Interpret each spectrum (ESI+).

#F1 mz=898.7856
**tall [>50%]** 577.5151 [C37H69O4+]
**medium [10-50%]** 203.1778 [C15H23+], 269.2268, 287.2346 [C20H31O+], 313.2760 [C22H35N+•], 599.4998 [C39H67O4+], 625.5201, 898.7868 [precursor]
**short [<10%]** 109.0975, 119.0832, 175.1051, 179.1003, 285.2076, 339.2926, 575.4963, 578.5234, 601.5135 [C39H69O4+], 881.7498
Which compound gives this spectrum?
Lipid: TG 54:5 (C57H100O6, [M+NH4]+). Only the total of carbons and double bonds is known. It comes off at 631 s.

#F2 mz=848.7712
**tall [>50%]** 551.5069, 575.5015 [C37H67O4+]
**medium [10-50%]** 549.4907, 577.5170 [C37H69O4+]
**short [<10%]** 165.1627 [C12H21+], 191.1355, 221.1376, 237.2164, 263.2377, 548.4750, 550.6405, 552.4896, 561.4841, 575.9443, 576.5210, 603.5381, 663.2233, 848.7772
Best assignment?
Ion formula probably C53H102NO6+. It comes off at 643 s.

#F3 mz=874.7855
**tall [>50%]** 575.5014 [C37H67O4+], 577.5157 [C37H69O4+], 601.5226
**medium [10-50%]** 578.5246, 603.5341 [C39H71O4+], 874.7935
**short [<10%]** 81.0721, 109.1009 [C8H13+], 239.2355 [C16H31O+], 573.4786, 576.1511, 577.6790, 601.6707, 602.5072, 602.6055
Identity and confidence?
Composition C55H104NO6+; not identified further. Likely class: Glycerolipids. It comes off at 644 s.

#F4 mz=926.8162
**tall [>50%]** 603.5325 [C39H71O4+], 627.5308 [C41H71O4+], 629.5494 [C41H73O4+]
**medium [10-50%]** 45.0450, 81.0712, 154.1241, 245.2272, 577.4924, 599.4893 [C38H65NO4+•], 601.5067 [C38H67NO4+•], 603.6083, 631.5518, 807.9756, 909.7919
**short [<10%]** 109.0990, 191.1902, 611.2637, 625.4935
What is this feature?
Composition C59H108NO6+; not identified further. Likely class: Glycerolipids. It comes off at 644 s.

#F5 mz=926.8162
**tall [>50%]** 605.5481 [C39H73O4+]
**medium [10-50%]** 203.1749, 269.2270, 287.2403, 339.2869 [C21H39O3+], 625.5109, 627.5348 [C41H71O4+], 926.8051 [precursor]
**short [<10%]** 67.0537 [C5H7+], 107.0831, 119.0880, 133.1022, 199.1466 [C15H19+], 213.1624 [C16H21+], 259.2391, 606.5434 [C38H72NO4+], 628.5386, 909.7791
Annotation?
Ion formula probably C59H108NO6+. It comes off at 660 s.

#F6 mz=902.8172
**tall [>50%]** 603.5353
**medium [10-50%]** 398.4293, 601.5230, 621.5442 [C39H73O5+], 902.8260
**short [<10%]** 121.9776, 155.9409, 377.2255, 604.5226, 604.5740, 604.6351 [C41H82NO+], 604.6830, 621.6022, 630.8609, 630.9081, 633.4601, 647.6224, 812.7098
What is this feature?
[M+NH4]+ of TG 54:3, C57H104O6 (rule-based lipid annotation). Only the total of carbons and double bonds is known. It comes off at 675 s.

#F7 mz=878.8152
**tall [>50%]** 577.5181 [C37H69O4+], 579.5330 [C37H71O4+], 605.5476 [C39H73O4+]
**medium [10-50%]** 578.5192, 878.8088 [precursor]
**short [<10%]** 67.0527, 151.1416, 265.2487, 265.2881, 313.2827, 577.6850, 577.7451, 579.6722, 579.7176, 605.6443
Which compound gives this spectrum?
triacylglycerol; TG 52:1; C55H104O6; [M+NH4]+. Sum composition; the individual chains are not resolved. It comes off at 687 s.

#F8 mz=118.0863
**tall [>50%]** 58.0659 [C3H8N+ (loss of C2H4O2)]
**medium [10-50%]** 44.0083, 95.0933, 102.9051
What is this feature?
Composition C5H12NO2+; not identified further. It comes off at 695 s.

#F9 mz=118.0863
**tall [>50%]** 58.0654 [C3H8N+ (loss of C2H4O2)]
**medium [10-50%]** 59.0714, 75.0522, 87.0749
**short [<10%]** 93.0865
Annotation?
Composition C5H12NO2+; not identified further. It comes off at 706 s.

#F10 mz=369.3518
**tall [>50%]** 83.0843 [C6H11+], 95.0842 [C7H11+], 107.0859 [C8H11+], 109.0993, 123.1157 [C9H15+], 135.1172, 147.1168 [C11H15+], 149.1306, 161.1322 [C12H17+], 215.1741
**medium [10-50%]** 57.0696 [C4H9+], 69.0679, 81.0675, 93.0692 [C7H9+], 105.0697 [C8H9+], 121.1009 [C9H13+], 175.1518, 189.1663
Annotation?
Composition C27H45+; not identified further. Likely class: Steroids and steroid derivatives. Possibly formed in the source. It comes off at 722 s.

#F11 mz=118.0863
**tall [>50%]** 58.0639 [C3H8N+ (loss of C2H4O2)]
**medium [10-50%]** 59.0784
**short [<10%]** 61.0193, 94.0995, 107.0598
Annotation?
Composition C5H12NO2+; not identified further. It comes off at 759 s.

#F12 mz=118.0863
**tall [>50%]** 58.0651 [C3H8N+ (loss of C2H4O2)]
**medium [10-50%]** 59.0772, 118.0829
**short [<10%]** 56.0464, 113.1239
What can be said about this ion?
Composition C5H12NO2+; not identified further. It comes off at 767 s.

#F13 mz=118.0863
**tall [>50%]** 58.0656 [C3H8N+ (loss of C2H4O2)]
**medium [10-50%]** 59.0729
**short [<10%]** 59.0382, 118.0827
What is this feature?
Composition C5H12NO2+; not identified further. It comes off at 790 s.

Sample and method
Preparation in this study: Urine frozen at -80 C; analysed by Q-TOF LC-MS/MS in positive mode; pooled group samples injected at two volumes.
This injection: method: Q-TOF LC-MS/MS positive mode; run type: pooled QC
Project: Metabolomics Workbench ST000329 - GNPS - Minimal change disease and focal segmental sclerosis in urine
Repository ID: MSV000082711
